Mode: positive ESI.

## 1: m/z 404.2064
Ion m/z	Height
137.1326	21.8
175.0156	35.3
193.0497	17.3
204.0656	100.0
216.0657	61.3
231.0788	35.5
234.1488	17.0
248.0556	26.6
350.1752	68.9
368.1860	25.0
Likely formula C22H29NO6 ([M+H]+, ion C22H30NO6+). (p = 0.99). Retention 264 s.
Assigned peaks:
m/z 368.1860 C22H26NO4+
m/z 350.1752 C22H24NO3+
m/z 248.0556 C12H10NO5+
m/z 234.1488 C14H20NO2+
m/z 216.0657 C12H10NO3+
m/z 204.0656 C11H10NO3+
m/z 193.0497 C10H9O4+
m/z 137.1326 C10H17+

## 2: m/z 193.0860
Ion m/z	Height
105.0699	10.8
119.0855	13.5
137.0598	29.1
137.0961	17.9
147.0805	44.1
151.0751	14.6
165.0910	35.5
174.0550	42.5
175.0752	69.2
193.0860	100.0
Ion formula C11H13O3+; adduct and structure open. (p = 1.00). Retention 266 s.
Assigned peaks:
m/z 193.0860 C11H13O3+ precursor
m/z 175.0752 C11H11O2+
m/z 165.0910 C10H13O2+
m/z 151.0751 C9H11O2+
m/z 147.0805 C10H11O+
m/z 137.0961 C9H13O+
m/z 137.0598 C8H9O2+
m/z 119.0855 C9H11+
m/z 105.0699 C8H9+

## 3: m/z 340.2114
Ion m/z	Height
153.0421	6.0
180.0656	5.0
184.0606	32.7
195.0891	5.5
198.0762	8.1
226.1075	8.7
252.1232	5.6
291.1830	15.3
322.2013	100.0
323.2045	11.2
Likely formula C18H29NO5 ([M+H]+, ion C18H30NO5+). (p = 0.98). Retention 266 s.
Assigned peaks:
m/z 322.2013 C18H28NO4+
m/z 291.1830 C17H25NO3+•
m/z 252.1232 C13H18NO4+
m/z 226.1075 C11H16NO4+
m/z 198.0762 C9H12NO4+
m/z 184.0606 C8H10NO4+
m/z 180.0656 C9H10NO3+

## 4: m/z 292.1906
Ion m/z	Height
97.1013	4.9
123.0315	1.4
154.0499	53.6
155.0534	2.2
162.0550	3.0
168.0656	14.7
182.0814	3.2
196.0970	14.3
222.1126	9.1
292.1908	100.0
Level 3: related to the [M+H]+ ion of 2-hydroxy-6,6a,8,10-tetramethyl-6,7,8,9,10,10a-hexahydroisochromeno[4,3-c]pyridin-1-one, CC1CC(C)C2c3c(ccn(O)c3=O)OC(C)C2(C)C1, with +CH2 (+14.0157 Da). That gives C17H25NO3 ([M+H]+). Most simply one more CH2 (methylated form or homolog), position undetermined. Retention 267 s.
Assigned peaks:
m/z 292.1908 C17H26NO3+ precursor
m/z 222.1126 C12H16NO3+
m/z 196.0970 C10H14NO3+
m/z 182.0814 C9H12NO3+
m/z 168.0656 C8H10NO3+
m/z 162.0550 C9H8NO2+
m/z 154.0499 C7H8NO3+

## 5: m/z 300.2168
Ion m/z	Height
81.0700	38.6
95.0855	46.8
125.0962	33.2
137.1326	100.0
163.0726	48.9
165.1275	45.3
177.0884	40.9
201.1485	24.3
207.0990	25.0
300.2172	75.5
Ion formula C16H30NO4+; adduct and structure open. (p = 0.99). Retention 268 s.
Assigned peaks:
m/z 300.2172 C16H30NO4+ precursor
m/z 201.1485 C11H21O3+
m/z 165.1275 C11H17O+
m/z 137.1326 C10H17+
m/z 125.0962 C8H13O+
m/z 95.0855 C7H11+
m/z 81.0700 C6H9+

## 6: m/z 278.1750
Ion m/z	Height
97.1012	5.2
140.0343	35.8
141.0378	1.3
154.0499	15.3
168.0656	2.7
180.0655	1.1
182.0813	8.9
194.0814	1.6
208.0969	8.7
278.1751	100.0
Ion formula C16H24NO3+; adduct and structure open. (p = 1.00). Retention 269 s.
Assigned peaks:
m/z 278.1751 C16H24NO3+ precursor
m/z 208.0969 C11H14NO3+
m/z 194.0814 C10H12NO3+
m/z 182.0813 C9H12NO3+
m/z 168.0656 C8H10NO3+
m/z 154.0499 C7H8NO3+
m/z 140.0343 C6H6NO3+
m/z 97.1012 C7H13+

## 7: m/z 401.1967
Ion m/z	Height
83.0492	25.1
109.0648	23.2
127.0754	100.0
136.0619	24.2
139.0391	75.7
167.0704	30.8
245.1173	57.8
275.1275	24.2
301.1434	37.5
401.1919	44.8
Ion formula C23H29O6+; adduct and structure open. (p = 1.00). Retention 270 s.
Assigned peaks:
m/z 401.1919 C23H29O6+ precursor
m/z 301.1434 C18H21O4+
m/z 275.1275 C16H19O4+
m/z 245.1173 C15H17O3+
m/z 167.0704 C9H11O3+
m/z 139.0391 C7H7O3+
m/z 127.0754 C7H11O2+
m/z 109.0648 C7H9O+
m/z 83.0492 C5H7O+

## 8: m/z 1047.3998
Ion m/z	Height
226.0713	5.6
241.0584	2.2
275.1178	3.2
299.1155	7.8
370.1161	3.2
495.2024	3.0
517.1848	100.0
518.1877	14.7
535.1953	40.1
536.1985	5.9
No annotation. Retention 270 s.

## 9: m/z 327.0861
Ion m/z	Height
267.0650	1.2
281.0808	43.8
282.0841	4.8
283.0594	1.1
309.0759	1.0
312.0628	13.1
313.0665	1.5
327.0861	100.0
Likely formula C18H14O6 ([M+H]+, ion C18H15O6+). (p = 0.93). Retention 270 s.
Assigned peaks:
m/z 327.0861 C18H15O6+ precursor
m/z 312.0628 C17H12O6+•
m/z 281.0808 C17H13O4+

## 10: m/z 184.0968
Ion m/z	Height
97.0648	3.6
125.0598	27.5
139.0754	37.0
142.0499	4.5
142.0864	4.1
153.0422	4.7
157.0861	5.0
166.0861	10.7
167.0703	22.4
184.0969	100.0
Likely formula C9H13NO3 ([M+H]+, ion C9H14NO3+). (p = 0.91). Retention 271 s.
Assigned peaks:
m/z 184.0969 C9H14NO3+ precursor
m/z 167.0703 C9H11O3+
m/z 166.0861 C9H12NO2+
m/z 157.0861 C8H13O3+
m/z 142.0864 C7H12NO2+
m/z 142.0499 C6H8NO3+
m/z 139.0754 C8H11O2+
m/z 125.0598 C7H9O2+
m/z 97.0648 C6H9O+
Ranked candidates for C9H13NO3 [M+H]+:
3-Aipta, CC(=O)C1=C(O)C(C(C)C)NC1=O: 15%
none of these: 85%

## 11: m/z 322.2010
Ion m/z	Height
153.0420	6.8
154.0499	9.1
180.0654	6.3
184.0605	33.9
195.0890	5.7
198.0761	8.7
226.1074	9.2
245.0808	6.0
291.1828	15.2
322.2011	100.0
Likely formula C18H27NO4 ([M+H]+, ion C18H28NO4+). (p = 0.98). Retention 273 s.
Assigned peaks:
m/z 322.2011 C18H28NO4+ precursor
m/z 291.1828 C17H25NO3+•
m/z 226.1074 C11H16NO4+
m/z 198.0761 C9H12NO4+
m/z 195.0890 C10H13NO3+•
m/z 184.0605 C8H10NO4+
m/z 180.0654 C9H10NO3+
m/z 154.0499 C7H8NO3+
m/z 153.0420 C7H7NO3+•

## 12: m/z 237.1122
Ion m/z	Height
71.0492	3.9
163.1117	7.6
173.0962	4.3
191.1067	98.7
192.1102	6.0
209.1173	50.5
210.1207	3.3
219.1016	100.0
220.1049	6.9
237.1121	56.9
Likely formula C13H16O4 ([M+H]+, ion C13H17O4+). (p = 0.90). Retention 273 s.
Assigned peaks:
m/z 237.1121 C13H17O4+ precursor
m/z 219.1016 C13H15O3+
m/z 209.1173 C12H17O3+
m/z 191.1067 C12H15O2+
m/z 173.0962 C12H13O+
m/z 163.1117 C11H15O+

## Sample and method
Study organism: Alternaria
Instrument: Q Exactive
Preparation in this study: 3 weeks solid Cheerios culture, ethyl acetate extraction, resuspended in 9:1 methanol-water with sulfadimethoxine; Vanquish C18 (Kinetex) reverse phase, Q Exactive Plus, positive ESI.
Extract: ethyl acetate
Method: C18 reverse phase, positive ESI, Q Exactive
Material: fungal culture extract
Time: 3 weeks
Title: Chemical and Genetic Fungal Diversity
